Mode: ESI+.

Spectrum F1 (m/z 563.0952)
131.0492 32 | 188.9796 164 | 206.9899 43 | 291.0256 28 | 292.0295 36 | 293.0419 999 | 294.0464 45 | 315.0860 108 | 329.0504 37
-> Composition C30H20NaO10+; not identified further. Confidence 0.98. Collision energy 27.5.
Fragment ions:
206.9899: C7H4NaO6+
293.0419: C15H10NaO5+

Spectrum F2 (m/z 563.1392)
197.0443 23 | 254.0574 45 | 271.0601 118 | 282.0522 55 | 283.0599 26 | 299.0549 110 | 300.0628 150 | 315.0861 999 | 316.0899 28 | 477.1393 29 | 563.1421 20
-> Ion C26H27O14+, likely [M+H]+ of C26H26O14; structure open. Confidence 0.98. Collision energy 27.5.
Fragment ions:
271.0601: C15H11O5+
299.0549: C16H11O6+
300.0628: C16H12O6+•
315.0861: C17H15O6+
563.1421: C26H27O14+ (precursor)

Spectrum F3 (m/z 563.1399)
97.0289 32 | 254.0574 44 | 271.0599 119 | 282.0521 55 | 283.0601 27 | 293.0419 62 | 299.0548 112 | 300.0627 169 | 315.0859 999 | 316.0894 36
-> Ion C26H27O14+, likely [M+H]+ of C26H26O14; structure open. Likely class: Isoflavonoids. Confidence 0.97. Collision energy 27.5.
Fragment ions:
271.0599: C15H11O5+
299.0548: C16H11O6+
300.0627: C16H12O6+•
315.0859: C17H15O6+

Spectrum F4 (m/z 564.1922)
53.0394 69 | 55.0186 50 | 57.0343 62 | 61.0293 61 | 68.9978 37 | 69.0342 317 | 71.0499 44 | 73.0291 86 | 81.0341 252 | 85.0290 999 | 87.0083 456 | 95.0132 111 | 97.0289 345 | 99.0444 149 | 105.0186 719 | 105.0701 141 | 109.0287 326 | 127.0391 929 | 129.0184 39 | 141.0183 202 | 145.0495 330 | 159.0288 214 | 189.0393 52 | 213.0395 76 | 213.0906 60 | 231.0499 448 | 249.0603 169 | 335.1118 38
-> Ion C23H34NO15+, likely [M+NH4]+ of C23H30O15; structure open. Confidence 0.95. Collision energy 27.5.
Fragment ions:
53.0394: C4H5+
55.0186: C3H3O+
57.0343: C3H5O+
61.0293: C2H5O2+
69.0342: C4H5O+
71.0499: C4H7O+
73.0291: C3H5O2+
81.0341: C5H5O+
85.0290: C4H5O2+
87.0083: C3H3O3+
95.0132: C5H3O2+
97.0289: C5H5O2+
99.0444: C5H7O2+
105.0186: C3H5O4+
105.0701: C8H9+
109.0287: C6H5O2+
127.0391: C6H7O3+
141.0183: C6H5O4+
145.0495: C6H9O4+
159.0288: C6H7O5+
189.0393: C7H9O6+
213.0395: C9H9O6+
213.0906: C14H13O2+
231.0499: C9H11O7+
249.0603: C9H13O8+

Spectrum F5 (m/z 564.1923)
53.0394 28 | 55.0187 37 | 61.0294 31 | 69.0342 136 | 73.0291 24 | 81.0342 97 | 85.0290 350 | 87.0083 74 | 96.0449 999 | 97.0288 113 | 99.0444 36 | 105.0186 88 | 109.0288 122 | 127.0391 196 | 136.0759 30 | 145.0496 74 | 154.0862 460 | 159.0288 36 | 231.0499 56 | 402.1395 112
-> Precursor ion composition C23H34NO15+; no structure assigned. Collision energy 27.5.
Fragment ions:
69.0342: C4H5O+
81.0342: C5H5O+
85.0290: C4H5O2+
87.0083: C3H3O3+
97.0288: C5H5O2+
105.0186: C3H5O4+
109.0288: C6H5O2+
127.0391: C6H7O3+
145.0496: C6H9O4+
154.0862: C8H12NO2+
231.0499: C9H11O7+
402.1395: C17H24NO10+

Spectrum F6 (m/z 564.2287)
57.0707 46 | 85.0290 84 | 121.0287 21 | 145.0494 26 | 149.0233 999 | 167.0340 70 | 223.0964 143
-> Formula only (level 4): C24H34O14, [M+NH4]+. Collision energy 27.5.
Fragment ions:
57.0707: C4H9+
85.0290: C4H5O2+
149.0233: C8H5O3+
167.0340: C8H7O4+
223.0964: C12H15O4+

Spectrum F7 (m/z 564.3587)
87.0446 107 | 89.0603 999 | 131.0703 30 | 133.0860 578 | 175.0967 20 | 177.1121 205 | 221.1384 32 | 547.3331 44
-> Putatively dodecaethylene glycol (C24H50O13, [M+NH4]+): OCCOCCOCCOCCOCCOCCOCCOCCOCCOCCOCCOCCO. Collision energy 27.5.
Fragment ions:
87.0446: C4H7O2+
89.0603: C4H9O2+ from *CCOCCO
131.0703: C6H11O3+
133.0860: C6H13O3+ from *CCOCCOCCO
175.0967: C8H15O4+
177.1121: C8H17O4+ from *CCOCCOCCOCCO
221.1384: C10H21O5+ from *CCOCCOCCOCCOCCO
547.3331: C24H51O13+ (loss of NH3)

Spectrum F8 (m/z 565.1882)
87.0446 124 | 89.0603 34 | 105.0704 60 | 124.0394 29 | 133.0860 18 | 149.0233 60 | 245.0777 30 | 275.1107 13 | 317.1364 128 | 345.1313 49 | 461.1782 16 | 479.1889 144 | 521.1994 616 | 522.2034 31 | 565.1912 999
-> Ion C25H34NaO13+, likely [M+Na]+ of C25H34O13; structure open. Confidence 0.93. Collision energy 27.5.
Fragment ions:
87.0446: C4H7O2+
89.0603: C4H9O2+
105.0704: C8H9+
149.0233: C8H5O3+
317.1364: C16H22NaO5+
345.1313: C17H22NaO6+
479.1889: C22H32NaO10+ (loss of C3H2O3)
521.1994: C24H34NaO11+ (loss of CO2)
565.1912: C25H34NaO13+ (precursor)

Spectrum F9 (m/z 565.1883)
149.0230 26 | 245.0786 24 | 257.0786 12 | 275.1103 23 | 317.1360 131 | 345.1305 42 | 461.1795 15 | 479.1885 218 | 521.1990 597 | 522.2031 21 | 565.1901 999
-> Ion C25H34NaO13+, likely [M+Na]+ of C25H34O13; structure open. Confidence 0.97. Collision energy 27.5.
Fragment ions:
149.0230: C8H5O3+
245.0786: C12H14NaO4+
317.1360: C16H22NaO5+
345.1305: C17H22NaO6+
479.1885: C22H32NaO10+ (loss of C3H2O3)
521.1990: C24H34NaO11+ (loss of CO2)
565.1901: C25H34NaO13+ (precursor)

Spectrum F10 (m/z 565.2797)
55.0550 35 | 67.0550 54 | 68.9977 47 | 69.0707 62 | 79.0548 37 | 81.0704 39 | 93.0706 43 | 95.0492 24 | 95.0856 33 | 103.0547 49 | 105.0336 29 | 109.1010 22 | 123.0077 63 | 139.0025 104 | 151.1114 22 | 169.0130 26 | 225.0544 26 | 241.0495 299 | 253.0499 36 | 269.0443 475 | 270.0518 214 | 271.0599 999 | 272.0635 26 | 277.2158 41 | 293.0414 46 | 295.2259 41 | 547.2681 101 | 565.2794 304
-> Precursor ion composition C33H41O8+; no structure assigned. Collision energy 27.5.
Fragment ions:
67.0550: C5H7+
68.9977: C3HO2+
69.0707: C5H9+
93.0706: C7H9+
103.0547: C8H7+
241.0495: C14H9O4+
269.0443: C15H9O5+
270.0518: C15H10O5+•
271.0599: C15H11O5+
277.2158: C18H29O2+
547.2681: C33H39O7+ (loss of H2O)
565.2794: C33H41O8+ (precursor)

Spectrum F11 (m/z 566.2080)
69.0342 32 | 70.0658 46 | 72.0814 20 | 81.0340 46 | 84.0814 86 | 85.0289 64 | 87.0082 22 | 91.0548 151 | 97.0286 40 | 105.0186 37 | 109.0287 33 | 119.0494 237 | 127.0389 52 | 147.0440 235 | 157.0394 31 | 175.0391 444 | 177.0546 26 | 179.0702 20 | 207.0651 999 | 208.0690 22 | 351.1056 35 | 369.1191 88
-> Composition C23H36NO15+; not identified further. Confidence 1.00. Collision energy 27.5.
Fragment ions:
81.0340: C5H5O+
85.0289: C4H5O2+
91.0548: C7H7+
97.0286: C5H5O2+
119.0494: C8H7O+
127.0389: C6H7O3+
147.0440: C9H7O2+
175.0391: C10H7O3+
207.0651: C11H11O4+
369.1191: C17H21O9+

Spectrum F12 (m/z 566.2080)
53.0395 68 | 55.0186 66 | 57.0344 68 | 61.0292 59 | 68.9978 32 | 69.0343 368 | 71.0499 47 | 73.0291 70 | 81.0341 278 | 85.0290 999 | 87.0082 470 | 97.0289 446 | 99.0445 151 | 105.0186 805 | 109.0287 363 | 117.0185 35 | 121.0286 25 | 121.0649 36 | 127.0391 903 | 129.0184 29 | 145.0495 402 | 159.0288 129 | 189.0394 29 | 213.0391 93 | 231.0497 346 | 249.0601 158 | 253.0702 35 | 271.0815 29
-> Ion C23H36NO15+, likely [M+NH4]+ of C23H32O15; structure open. Confidence 0.98. Collision energy 27.5.
Fragment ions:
53.0395: C4H5+
55.0186: C3H3O+
57.0344: C3H5O+
61.0292: C2H5O2+
69.0343: C4H5O+
71.0499: C4H7O+
73.0291: C3H5O2+
81.0341: C5H5O+
85.0290: C4H5O2+
87.0082: C3H3O3+
97.0289: C5H5O2+
99.0445: C5H7O2+
105.0186: C3H5O4+
109.0287: C6H5O2+
127.0391: C6H7O3+
145.0495: C6H9O4+
159.0288: C6H7O5+
213.0391: C9H9O6+
231.0497: C9H11O7+
249.0601: C9H13O8+

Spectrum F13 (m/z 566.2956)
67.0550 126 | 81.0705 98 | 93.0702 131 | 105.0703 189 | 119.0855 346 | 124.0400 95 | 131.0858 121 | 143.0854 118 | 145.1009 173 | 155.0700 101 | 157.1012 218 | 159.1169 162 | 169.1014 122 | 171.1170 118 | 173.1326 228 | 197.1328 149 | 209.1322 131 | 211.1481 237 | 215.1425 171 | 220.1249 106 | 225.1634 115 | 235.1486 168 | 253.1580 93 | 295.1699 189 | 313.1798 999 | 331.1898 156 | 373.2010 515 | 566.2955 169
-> Ion C29H44NO10+, likely [M+NH4]+ of C29H40O10; structure open. Confidence 0.95. Collision energy 27.5.
Fragment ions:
67.0550: C5H7+
81.0705: C6H9+
93.0702: C7H9+
105.0703: C8H9+
119.0855: C9H11+
131.0858: C10H11+
143.0854: C11H11+
145.1009: C11H13+
155.0700: C8H11O3+
157.1012: C12H13+
159.1169: C12H15+
169.1014: C13H13+
171.1170: C13H15+
173.1326: C13H17+
197.1328: C15H17+
209.1322: C16H17+
211.1481: C16H19+
215.1425: C15H19O+
220.1249: C17H16+•
225.1634: C17H21+
235.1486: C18H19+
295.1699: C20H23O2+
313.1798: C20H25O3+
331.1898: C20H27O4+
373.2010: C22H29O5+
566.2955: C29H44NO10+ (precursor)

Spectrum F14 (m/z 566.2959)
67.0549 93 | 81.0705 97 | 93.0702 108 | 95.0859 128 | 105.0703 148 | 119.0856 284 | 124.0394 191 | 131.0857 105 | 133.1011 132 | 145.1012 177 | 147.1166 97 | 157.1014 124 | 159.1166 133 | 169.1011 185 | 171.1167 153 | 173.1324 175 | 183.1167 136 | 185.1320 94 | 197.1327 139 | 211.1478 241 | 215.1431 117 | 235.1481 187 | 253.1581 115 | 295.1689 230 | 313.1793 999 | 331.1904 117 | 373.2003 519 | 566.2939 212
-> Ion C29H44NO10+, likely [M+NH4]+ of C29H40O10; structure open. Confidence 0.96. Collision energy 27.5.
Fragment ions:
67.0549: C5H7+
81.0705: C6H9+
93.0702: C7H9+
95.0859: C7H11+
105.0703: C8H9+
119.0856: C9H11+
131.0857: C10H11+
133.1011: C10H13+
145.1012: C11H13+
147.1166: C11H15+
157.1014: C12H13+
159.1166: C12H15+
169.1011: C13H13+
171.1167: C13H15+
173.1324: C13H17+
183.1167: C14H15+
185.1320: C14H17+
197.1327: C15H17+
211.1478: C16H19+
215.1431: C15H19O+
235.1481: C18H19+
253.1581: C18H21O+
295.1689: C20H23O2+
313.1793: C20H25O3+
331.1904: C20H27O4+
373.2003: C22H29O5+
566.2939: C29H44NO10+ (precursor)

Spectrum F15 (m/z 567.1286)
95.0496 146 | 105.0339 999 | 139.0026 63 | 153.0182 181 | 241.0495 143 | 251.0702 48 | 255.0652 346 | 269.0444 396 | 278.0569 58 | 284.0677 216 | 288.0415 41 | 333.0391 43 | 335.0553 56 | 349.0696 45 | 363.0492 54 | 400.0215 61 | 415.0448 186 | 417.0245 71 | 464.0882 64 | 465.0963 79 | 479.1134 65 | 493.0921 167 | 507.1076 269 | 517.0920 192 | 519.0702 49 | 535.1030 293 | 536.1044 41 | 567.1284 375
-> Ion C32H23O10+, likely [M+H]+ of C32H22O10; structure open. Confidence 0.95. Collision energy 27.5.
Fragment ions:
95.0496: C6H7O+
105.0339: C7H5O+
153.0182: C7H5O4+
241.0495: C14H9O4+
251.0702: C16H11O3+
255.0652: C15H11O4+
269.0444: C15H9O5+
284.0677: C16H12O5+•
335.0553: C19H11O6+
363.0492: C20H11O7+
465.0963: C28H17O7+
479.1134: C29H19O7+ (loss of C3H4O3)
493.0921: C29H17O8+ (loss of C3H6O2)
507.1076: C30H19O8+ (loss of C2H4O2)
517.0920: C31H17O8+ (loss of CH6O2)
535.1030: C31H19O9+ (loss of CH4O)
567.1284: C32H23O10+ (precursor)

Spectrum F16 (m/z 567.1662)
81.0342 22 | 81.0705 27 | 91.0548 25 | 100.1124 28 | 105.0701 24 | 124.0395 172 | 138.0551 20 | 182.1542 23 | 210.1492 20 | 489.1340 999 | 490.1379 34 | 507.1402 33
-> No confident match or formula. Collision energy 27.5.

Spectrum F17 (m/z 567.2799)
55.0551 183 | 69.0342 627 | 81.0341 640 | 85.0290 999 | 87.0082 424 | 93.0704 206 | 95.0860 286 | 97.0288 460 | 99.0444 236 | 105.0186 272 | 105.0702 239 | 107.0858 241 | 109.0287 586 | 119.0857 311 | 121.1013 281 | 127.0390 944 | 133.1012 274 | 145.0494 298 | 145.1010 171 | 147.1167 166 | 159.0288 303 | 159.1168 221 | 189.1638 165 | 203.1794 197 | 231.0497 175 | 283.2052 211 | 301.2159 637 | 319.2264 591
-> Ion C29H43O11+, likely [M+H]+ of C29H42O11; structure open. Confidence 0.98. Collision energy 27.5.
Fragment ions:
55.0551: C4H7+
69.0342: C4H5O+
81.0341: C5H5O+
85.0290: C4H5O2+
87.0082: C3H3O3+
93.0704: C7H9+
95.0860: C7H11+
97.0288: C5H5O2+
99.0444: C5H7O2+
105.0186: C3H5O4+
105.0702: C8H9+
107.0858: C8H11+
109.0287: C6H5O2+
119.0857: C9H11+
121.1013: C9H13+
127.0390: C6H7O3+
133.1012: C10H13+
145.0494: C6H9O4+
145.1010: C11H13+
147.1167: C11H15+
159.0288: C6H7O5+
159.1168: C12H15+
189.1638: C14H21+
203.1794: C15H23+
231.0497: C9H11O7+
283.2052: C20H27O+
301.2159: C20H29O2+
319.2264: C20H31O3+

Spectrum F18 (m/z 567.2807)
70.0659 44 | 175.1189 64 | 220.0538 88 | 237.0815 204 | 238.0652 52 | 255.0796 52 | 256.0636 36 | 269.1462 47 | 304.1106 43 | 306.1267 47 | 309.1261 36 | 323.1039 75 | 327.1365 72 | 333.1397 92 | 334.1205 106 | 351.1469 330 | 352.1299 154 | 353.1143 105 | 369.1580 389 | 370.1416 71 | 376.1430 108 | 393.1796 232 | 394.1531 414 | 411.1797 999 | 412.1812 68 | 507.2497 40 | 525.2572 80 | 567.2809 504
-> Unassigned. Collision energy 27.5.

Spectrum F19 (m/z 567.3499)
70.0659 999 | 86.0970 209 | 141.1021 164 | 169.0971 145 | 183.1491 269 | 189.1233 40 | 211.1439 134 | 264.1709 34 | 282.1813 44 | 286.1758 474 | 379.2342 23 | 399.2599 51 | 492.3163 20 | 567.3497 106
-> Ion C27H47N6O7+, likely [M+H]+ of C27H46N6O7; structure open. Confidence 0.91. Collision energy 27.5.
Fragment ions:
70.0659: C4H8N+
86.0970: C5H12N+
141.1021: C7H13N2O+
169.0971: C8H13N2O2+
183.1491: C10H19N2O+
189.1233: C8H17N2O3+
211.1439: C11H19N2O2+
282.1813: C14H24N3O3+
286.1758: C13H24N3O4+
399.2599: C19H35N4O5+
567.3497: C27H47N6O7+ (precursor)

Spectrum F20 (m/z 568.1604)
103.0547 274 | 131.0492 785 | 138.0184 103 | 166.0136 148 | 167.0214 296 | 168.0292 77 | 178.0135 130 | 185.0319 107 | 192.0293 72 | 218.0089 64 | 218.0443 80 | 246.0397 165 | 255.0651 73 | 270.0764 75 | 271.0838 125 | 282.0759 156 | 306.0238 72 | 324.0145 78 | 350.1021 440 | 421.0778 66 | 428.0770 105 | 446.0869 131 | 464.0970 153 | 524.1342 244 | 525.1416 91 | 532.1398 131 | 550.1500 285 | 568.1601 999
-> Best ion formula, uncertain: C32H26NO9+. Confidence 0.60. Collision energy 27.5.
Fragment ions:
103.0547: C8H7+
131.0492: C9H7O+
138.0184: C6H4NO3+
166.0136: C7H4NO4+
167.0214: C7H5NO4+•
168.0292: C7H6NO4+
185.0319: C7H7NO5+•
192.0293: C9H6NO4+
218.0443: C11H8NO4+
246.0397: C12H8NO5+
255.0651: C15H11O4+
270.0764: C15H12NO4+
271.0838: C15H13NO4+•
282.0759: C16H12NO4+
306.0238: C13H8NO8+
350.1021: C20H16NO5+
428.0770: C24H14NO7+
446.0869: C24H16NO8+
464.0970: C24H18NO9+
524.1342: C30H22NO8+ (loss of C2H4O)
525.1416: C30H23NO8+•
532.1398: C32H22NO7+ (loss of 2 H2O)
550.1500: C32H24NO8+ (loss of H2O)
568.1601: C32H26NO9+ (precursor)

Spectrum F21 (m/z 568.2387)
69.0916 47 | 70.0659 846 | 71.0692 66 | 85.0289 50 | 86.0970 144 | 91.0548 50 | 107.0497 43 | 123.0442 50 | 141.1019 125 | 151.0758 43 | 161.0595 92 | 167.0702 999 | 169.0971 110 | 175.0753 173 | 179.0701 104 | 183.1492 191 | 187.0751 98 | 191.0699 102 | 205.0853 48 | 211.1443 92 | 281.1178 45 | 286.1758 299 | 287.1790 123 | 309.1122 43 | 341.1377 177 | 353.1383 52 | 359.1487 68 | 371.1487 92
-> Composition C27H38NO12+; not identified further. Likely class: 2-arylbenzofuran flavonoids. Confidence 1.00. Collision energy 27.5.
Fragment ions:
85.0289: C4H5O2+
91.0548: C7H7+
107.0497: C7H7O+
123.0442: C7H7O2+
151.0758: C9H11O2+
161.0595: C10H9O2+
167.0702: C9H11O3+
175.0753: C11H11O2+
179.0701: C10H11O3+
187.0751: C12H11O2+
191.0699: C11H11O3+
205.0853: C12H13O3+
281.1178: C18H17O3+
309.1122: C19H17O4+
341.1377: C20H21O5+
359.1487: C20H23O6+
371.1487: C21H23O6+

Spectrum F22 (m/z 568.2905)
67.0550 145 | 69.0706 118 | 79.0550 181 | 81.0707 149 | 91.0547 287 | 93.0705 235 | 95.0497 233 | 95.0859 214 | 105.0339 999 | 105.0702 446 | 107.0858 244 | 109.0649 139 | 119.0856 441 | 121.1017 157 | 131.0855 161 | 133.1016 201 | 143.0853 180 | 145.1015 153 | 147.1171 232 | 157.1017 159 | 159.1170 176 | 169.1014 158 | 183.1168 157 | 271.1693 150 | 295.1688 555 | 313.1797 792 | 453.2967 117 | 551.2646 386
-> Best ion formula, uncertain: C32H42NO8+. Confidence 0.81. Collision energy 27.5.
Fragment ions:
67.0550: C5H7+
69.0706: C5H9+
79.0550: C6H7+
81.0707: C6H9+
91.0547: C7H7+
93.0705: C7H9+
95.0497: C6H7O+
95.0859: C7H11+
105.0339: C7H5O+
105.0702: C8H9+
107.0858: C8H11+
109.0649: C7H9O+
119.0856: C9H11+
121.1017: C9H13+
131.0855: C10H11+
133.1016: C10H13+
143.0853: C11H11+
145.1015: C11H13+
147.1171: C11H15+
157.1017: C12H13+
159.1170: C12H15+
169.1014: C13H13+
183.1168: C14H15+
271.1693: C18H23O2+
295.1688: C20H23O2+
313.1797: C20H25O3+
551.2646: C32H39O8+ (loss of NH3)

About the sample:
Species named by the depositors: Scutellaria barbata
Instrument: Q Exactive
Study: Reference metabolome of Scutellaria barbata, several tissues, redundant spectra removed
